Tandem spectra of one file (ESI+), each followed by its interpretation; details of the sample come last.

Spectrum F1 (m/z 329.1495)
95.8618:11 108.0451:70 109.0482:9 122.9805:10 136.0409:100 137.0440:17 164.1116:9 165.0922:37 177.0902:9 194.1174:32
Ion C18H21N2O4+, likely [M+H]+ of C18H20N2O4; structure open. Confidence 0.91. Retention time: 3.6 min.
Chance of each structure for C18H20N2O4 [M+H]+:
- COc1cc2c(cc1OC)CN(C(=O)Cn1ccccc1=O)CC2 0.11
- not listed 0.89

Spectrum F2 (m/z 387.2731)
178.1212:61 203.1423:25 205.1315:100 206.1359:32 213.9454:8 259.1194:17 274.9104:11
Peaks explained: 259.1194 C11H16N4NaO2+, 205.1315 C10H18N2NaO+. Composition C20H36N4NaO2+; not identified further. Confidence 0.98. Retention time: 4.0 min.

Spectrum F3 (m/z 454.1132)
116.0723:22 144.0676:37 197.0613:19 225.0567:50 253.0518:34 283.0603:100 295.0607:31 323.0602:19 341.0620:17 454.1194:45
Assigned ions: 283.0603 C16H11O5+, 253.0518 C15H9O4+, 225.0567 C14H9O3+, 144.0676 C6H10NO3+. C23H19NO9, seen as [M+H]+; assigned to O=C1C(=Cc2ccc3c(c2)OCO3)Oc2cc(OCC(=O)N3CC(O)CC3C(=O)O)ccc21. Class: Aurone flavonoids. Confidence 0.96. Retention time: 4.3 min.
Chance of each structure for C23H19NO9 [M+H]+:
- O=C1C(=Cc2ccc3c(c2)OCO3)Oc2cc(OCC(=O)N3CC(O)CC3C(=O)O)ccc21 0.96
- not listed 0.04

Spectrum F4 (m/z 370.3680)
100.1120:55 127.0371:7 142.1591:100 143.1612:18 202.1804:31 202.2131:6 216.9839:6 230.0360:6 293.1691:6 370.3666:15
Fragments: 202.1804 C11H24NO2+, 142.1591 C9H20N+, 100.1120 C6H14N+. Ion C23H48NO2+, likely [M+H]+ of C23H47NO2; structure open. Confidence 0.91. Retention time: 6.1 min.
Chance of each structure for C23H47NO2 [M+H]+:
- CCCCCCCCCCCCOC(=O)CCN(CCCC)CCCC (in silico) 0.15
- not listed 0.85

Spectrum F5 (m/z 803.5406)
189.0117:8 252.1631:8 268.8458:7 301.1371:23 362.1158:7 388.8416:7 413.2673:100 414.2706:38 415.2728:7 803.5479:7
Composition C48H76NaO8+; not identified further. Confidence 0.96. Retention time: 8.1 min.

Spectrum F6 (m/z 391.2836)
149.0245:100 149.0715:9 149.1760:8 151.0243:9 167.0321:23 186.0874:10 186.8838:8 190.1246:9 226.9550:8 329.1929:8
Ion C24H39O4+, likely [M+H]+ of C24H38O4; structure open. Class: Benzene and substituted derivatives. Confidence 0.94. Retention time: 8.1 min.

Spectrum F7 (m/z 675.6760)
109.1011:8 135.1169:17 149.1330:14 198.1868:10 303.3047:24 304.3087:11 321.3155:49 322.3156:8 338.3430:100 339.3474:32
Peaks explained: 338.3430 C22H44NO+, 321.3155 C22H41O+, 135.1169 C10H15+. Composition C44H87N2O2+; not identified further. Confidence 1.00. Retention time: 8.3 min.

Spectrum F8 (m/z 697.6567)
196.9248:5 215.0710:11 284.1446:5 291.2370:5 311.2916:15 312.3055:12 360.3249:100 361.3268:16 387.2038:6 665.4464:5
Composition C44H86N2NaO2+; not identified further. This ion alone may not settle the call. Confidence 0.92. Retention time: 8.3 min.

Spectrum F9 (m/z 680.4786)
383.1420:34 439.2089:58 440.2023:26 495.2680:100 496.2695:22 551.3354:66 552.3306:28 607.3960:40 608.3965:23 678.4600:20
Fragments: 551.3354 C34H48O4P+, 495.2680 C30H40O4P+, 439.2089 C26H32O4P+. Composition C42H67NO4P+; not identified further. Confidence 0.94. Retention time: 8.4 min.

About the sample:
Acquired on: maXis
Sample: material: natural product library compound MLS001048998; method: Bruker maXis qTOF, positive ESI, C18 reversed phase LC-MS/MS; run type: standard
Data set: NIH Natural Products Library
